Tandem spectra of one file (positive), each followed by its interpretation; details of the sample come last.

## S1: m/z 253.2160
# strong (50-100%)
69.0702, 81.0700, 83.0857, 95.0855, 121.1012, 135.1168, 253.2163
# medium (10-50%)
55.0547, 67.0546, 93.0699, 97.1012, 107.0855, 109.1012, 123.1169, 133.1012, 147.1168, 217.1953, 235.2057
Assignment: Level 3: related to FA 18:2;O, with -C2H4O (-44.0262 Da). Ion C16H29O2+, neutral C16H28O2. Elutes at 4.6 min.
Fragment ions: 55.0547: C4H7+ (C12H22O2 lost) | 67.0546: C5H7+ (C11H22O2 lost) | 69.0702: C5H9+ (C11H20O2 lost) | 81.0700: C6H9+ (C10H20O2 lost) | 83.0857: C6H11+ (C10H18O2 lost) | 93.0699: C7H9+ (C9H20O2 lost) | 95.0855: C7H11+ (C9H18O2 lost) | 97.1012: C7H13+ (C9H16O2 lost) | 107.0855: C8H11+ (C8H18O2 lost) | 109.1012: C8H13+ (C8H16O2 lost) | 121.1012: C9H13+ (C7H16O2 lost) | 123.1169: C9H15+ (C7H14O2 lost) | 133.1012: C10H13+ (C6H16O2 lost) | 135.1168: C10H15+ (C6H14O2 lost) | 217.1953: C16H25+ (2 H2O lost) | 235.2057: C16H27O+ (H2O lost) | 253.2163: C16H29O2+ precursor

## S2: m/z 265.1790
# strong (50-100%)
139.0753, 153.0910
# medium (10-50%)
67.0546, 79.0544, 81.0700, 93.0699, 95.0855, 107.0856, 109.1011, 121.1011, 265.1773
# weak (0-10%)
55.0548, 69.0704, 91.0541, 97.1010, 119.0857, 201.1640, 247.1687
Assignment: Composition C16H25O3+; not identified further. Elutes at 4.6 min.
Fragment ions: 55.0548: C4H7+ | 67.0546: C5H7+ (C11H18O3 lost) | 69.0704: C5H9+ (C11H16O3 lost) | 79.0544: C6H7+ (C10H18O3 lost) | 81.0700: C6H9+ (C10H16O3 lost) | 91.0541: C7H7+ (C9H18O3 lost) | 93.0699: C7H9+ (C9H16O3 lost) | 95.0855: C7H11+ (C9H14O3 lost) | 97.1010: C7H13+ (C9H12O3 lost) | 107.0856: C8H11+ (C8H14O3 lost) | 109.1011: C8H13+ (C8H12O3 lost) | 119.0857: C9H11+ (C7H14O3 lost) | 121.1011: C9H13+ (C7H12O3 lost) | 139.0753: C8H11O2+ (C8H14O lost) | 153.0910: C9H13O2+ (C7H12O lost) | 201.1640: C15H21+ (CH2O2 + H2O lost) | 247.1687: C16H23O2+ (H2O lost) | 265.1773: C16H25O3+ precursor

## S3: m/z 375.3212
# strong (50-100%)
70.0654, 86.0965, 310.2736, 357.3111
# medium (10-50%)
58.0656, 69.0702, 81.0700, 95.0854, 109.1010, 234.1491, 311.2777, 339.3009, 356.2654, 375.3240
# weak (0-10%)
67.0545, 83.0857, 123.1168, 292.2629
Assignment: Composition C20H43N2O4+; not identified further. Elutes at 4.6 min.
Fragment ions: 58.0656: C3H8N+ | 67.0545: C5H7+ | 69.0702: C5H9+ | 70.0654: C4H8N+ | 81.0700: C6H9+ | 83.0857: C6H11+ | 86.0965: C5H12N+ | 95.0854: C7H11+ | 109.1010: C8H13+ | 123.1168: C9H15+ | 292.2629: C19H34NO+ (CH9NO3 lost) | 310.2736: C19H36NO2+ (CH7NO2 lost) | 339.3009: C20H39N2O2+ (2 H2O lost) | 357.3111: C20H41N2O3+ (H2O lost) | 375.3240: C20H43N2O4+ precursor

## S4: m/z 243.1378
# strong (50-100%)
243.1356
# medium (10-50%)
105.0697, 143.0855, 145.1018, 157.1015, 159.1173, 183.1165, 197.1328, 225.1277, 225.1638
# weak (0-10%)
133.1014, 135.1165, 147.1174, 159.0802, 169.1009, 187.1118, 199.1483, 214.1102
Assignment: Not annotated. Elutes at 4.7 min.

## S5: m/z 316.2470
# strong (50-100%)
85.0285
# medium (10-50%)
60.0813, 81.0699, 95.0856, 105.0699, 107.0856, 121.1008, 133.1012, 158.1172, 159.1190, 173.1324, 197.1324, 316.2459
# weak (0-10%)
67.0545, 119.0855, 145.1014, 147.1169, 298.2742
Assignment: Fragments are those of a acylcarnitine. Mass fits CAR 10:0, C17H33NO4, as [M+H]+. Elutes at 4.7 min.
Fragment ions: 60.0813: C3H10N+ | 67.0545: C5H7+ | 81.0699: C6H9+ | 85.0285: C4H5O2+ | 95.0856: C7H11+ | 105.0699: C8H9+ | 107.0856: C8H11+ | 119.0855: C9H11+ (C8H23NO4 lost) | 121.1008: C9H13+ (C8H21NO4 lost) | 133.1012: C10H13+ (C7H21NO4 lost) | 145.1014: C11H13+ (C6H21NO4 lost) | 147.1169: C11H15+ (C6H19NO4 lost) | 158.1172: C8H16NO2+ (C9H18O2 lost) | 173.1324: C13H17+ (C4H17NO4 lost) | 316.2459: C17H34NO4+ precursor

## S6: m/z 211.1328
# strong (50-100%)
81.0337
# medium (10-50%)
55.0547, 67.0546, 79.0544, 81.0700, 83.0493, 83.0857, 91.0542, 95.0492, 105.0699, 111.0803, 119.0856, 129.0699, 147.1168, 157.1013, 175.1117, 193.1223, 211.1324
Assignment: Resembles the [M+H-H2O]+ spectrum of Dodecanedioic acid (O=C(O)CCCCCCCCCCC(=O)O, m/z 213.1485); the precursor differs by -H2. That gives C12H19O3+. Treat the relationship as a lead only. Elutes at 4.7 min.
Fragment ions: 55.0547: C4H7+ (C8H12O3 lost) | 67.0546: C5H7+ (C7H12O3 lost) | 79.0544: C6H7+ (C6H12O3 lost) | 81.0337: C5H5O+ (C7H14O2 lost) | 81.0700: C6H9+ (C6H10O3 lost) | 83.0493: C5H7O+ (C7H12O2 lost) | 83.0857: C6H11+ (C6H8O3 lost) | 91.0542: C7H7+ (C5H12O3 lost) | 95.0492: C6H7O+ (C6H12O2 lost) | 105.0699: C8H9+ (C4H10O3 lost) | 111.0803: C7H11O+ (C5H8O2 lost) | 119.0856: C9H11+ (C3H8O3 lost) | 129.0699: C10H9+ (C2H10O3 lost) | 147.1168: C11H15+ (CH2O2 + H2O lost) | 157.1013: C12H13+ (3 H2O lost) | 211.1324: C12H19O3+ precursor

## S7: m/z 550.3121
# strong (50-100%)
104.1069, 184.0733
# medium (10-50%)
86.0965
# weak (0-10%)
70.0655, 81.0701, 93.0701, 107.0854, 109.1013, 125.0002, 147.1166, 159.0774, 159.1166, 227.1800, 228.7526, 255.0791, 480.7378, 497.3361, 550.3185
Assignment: Composition C26H49NO9P+; not identified further. Likely class: Glycerophospholipids. Elutes at 4.8 min.
Fragment ions: 70.0655: C4H8N+ | 81.0701: C6H9+ | 86.0965: C5H12N+ | 104.1069: C5H14NO+ | 107.0854: C8H11+ | 109.1013: C8H13+ | 125.0002: C2H6O4P+ | 184.0733: C5H15NO4P+ | 550.3185: C26H49NO9P+ precursor

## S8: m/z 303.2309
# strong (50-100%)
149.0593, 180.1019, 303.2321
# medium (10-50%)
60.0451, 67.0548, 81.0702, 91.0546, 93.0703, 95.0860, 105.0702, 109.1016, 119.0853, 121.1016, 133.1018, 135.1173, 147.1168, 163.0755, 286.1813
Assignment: Composition C20H31O2+; not identified further. Elutes at 4.9 min.
Fragment ions: 67.0548: C5H7+ | 81.0702: C6H9+ | 91.0546: C7H7+ | 93.0703: C7H9+ | 95.0860: C7H11+ | 105.0702: C8H9+ (C12H22O2 lost) | 109.1016: C8H13+ (C12H18O2 lost) | 119.0853: C9H11+ (C11H20O2 lost) | 121.1016: C9H13+ (C11H18O2 lost) | 133.1018: C10H13+ (C10H18O2 lost) | 135.1173: C10H15+ (C10H16O2 lost) | 147.1168: C11H15+ (C9H16O2 lost) | 149.0593: C9H9O2+ (C11H22 lost) | 163.0755: C10H11O2+ (C10H20 lost) | 303.2321: C20H31O2+ precursor

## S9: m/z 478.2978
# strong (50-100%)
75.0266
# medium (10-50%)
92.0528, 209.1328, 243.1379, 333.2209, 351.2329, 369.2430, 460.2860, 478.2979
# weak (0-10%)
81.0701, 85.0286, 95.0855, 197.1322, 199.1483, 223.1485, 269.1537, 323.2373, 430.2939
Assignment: Likely formula C27H43NO4S ([M+H]+, ion C27H44NO4S+). Likely class: Steroids and steroid derivatives. Elutes at 4.9 min.
Ranked candidates for C27H43NO4S [M+H]+: CSCCNC(=O)CCC(C)C1CCC2C3C(=O)CC4CC(O)CCC4(C)C3CC(=O)C12C (in silico): 0.14 | none of these: 0.86
Fragment ions: 75.0266: C3H7S+ | 81.0701: C6H9+ | 85.0286: C4H5O2+ | 92.0528: C3H10NS+ | 95.0855: C7H11+ | 197.1322: C15H17+ | 199.1483: C15H19+ | 209.1328: C16H17+ | 223.1485: C17H19+ | 243.1379: C16H19O2+ | 269.1537: C18H21O2+ | 323.2373: C23H31O+ (C4H13NO3S lost) | 333.2209: C24H29O+ (C3H15NO3S lost) | 351.2329: C24H31O2+ (C3H13NO2S lost) | 369.2430: C24H33O3+ (C3H11NOS lost) | 430.2939: C26H40NO4+ (CH4S lost) | 478.2979: C27H44NO4S+ precursor

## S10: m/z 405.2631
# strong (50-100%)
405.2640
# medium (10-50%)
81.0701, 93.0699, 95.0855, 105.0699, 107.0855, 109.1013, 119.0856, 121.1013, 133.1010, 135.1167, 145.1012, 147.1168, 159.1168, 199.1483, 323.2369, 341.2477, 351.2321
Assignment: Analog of 3a,7k-chenodeoxy-cholic-acid (CC(CCC(=O)O)C1CCC2C3C(=O)CC4CC(O)CCC4(C)C3CCC12C); mass difference +13.9793, +O -H2. So [M+H]+ of C24H36O5. The scaffold is a hypothesis. Elutes at 4.9 min.
Fragment ions: 81.0701: C6H9+ | 93.0699: C7H9+ | 95.0855: C7H11+ | 105.0699: C8H9+ | 107.0855: C8H11+ | 109.1013: C8H13+ | 119.0856: C9H11+ | 121.1013: C9H13+ | 133.1010: C10H13+ | 135.1167: C10H15+ | 145.1012: C11H13+ | 147.1168: C11H15+ | 159.1168: C12H15+ | 199.1483: C15H19+ | 351.2321: C24H31O2+ (3 H2O lost) | 405.2640: C24H37O5+ precursor

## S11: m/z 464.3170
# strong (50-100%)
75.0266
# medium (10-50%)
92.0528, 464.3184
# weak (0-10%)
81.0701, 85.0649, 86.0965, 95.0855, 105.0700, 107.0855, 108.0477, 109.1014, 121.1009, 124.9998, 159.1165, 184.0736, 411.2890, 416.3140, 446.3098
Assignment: Ion formula probably C27H46NO3S+. Another ion of the same compound would help confirm this. Elutes at 4.9 min.
Fragment ions: 75.0266: C3H7S+ | 81.0701: C6H9+ | 86.0965: C5H12N+ | 92.0528: C3H10NS+ | 95.0855: C7H11+ | 105.0700: C8H9+ | 108.0477: C3H10NOS+ | 159.1165: C12H15+ | 464.3184: C27H46NO3S+ precursor

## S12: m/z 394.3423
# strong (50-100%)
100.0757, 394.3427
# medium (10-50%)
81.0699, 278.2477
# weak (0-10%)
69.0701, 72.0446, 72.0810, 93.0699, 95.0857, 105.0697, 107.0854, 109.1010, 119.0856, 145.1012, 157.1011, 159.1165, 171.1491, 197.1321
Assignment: Likely formula C23H43N3O2 ([M+H]+, ion C23H44N3O2+). Elutes at 4.9 min.
Ranked candidates for C23H43N3O2 [M+H]+: CCCCCC=CCC=CCCCC(=O)NCCCCNCCCNC(C)=O (in silico): 0.14 | none of these: 0.86
Fragment ions: 72.0810: C4H10N+ | 81.0699: C6H9+ | 93.0699: C7H9+ | 95.0857: C7H11+ | 100.0757: C5H10NO+ | 107.0854: C8H11+ | 119.0856: C9H11+ | 145.1012: C11H13+ | 157.1011: C12H13+ | 159.1165: C12H15+ | 278.2477: C18H32NO+ (C5H12N2O lost) | 394.3427: C23H44N3O2+ precursor

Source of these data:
Organism: Homo sapiens
MS platform: Q Exactive
Preparation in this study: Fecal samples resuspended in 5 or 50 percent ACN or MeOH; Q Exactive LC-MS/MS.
Material: feces
Extract: 50% methanol
Project: Fecal characterization test dataset
MassIVE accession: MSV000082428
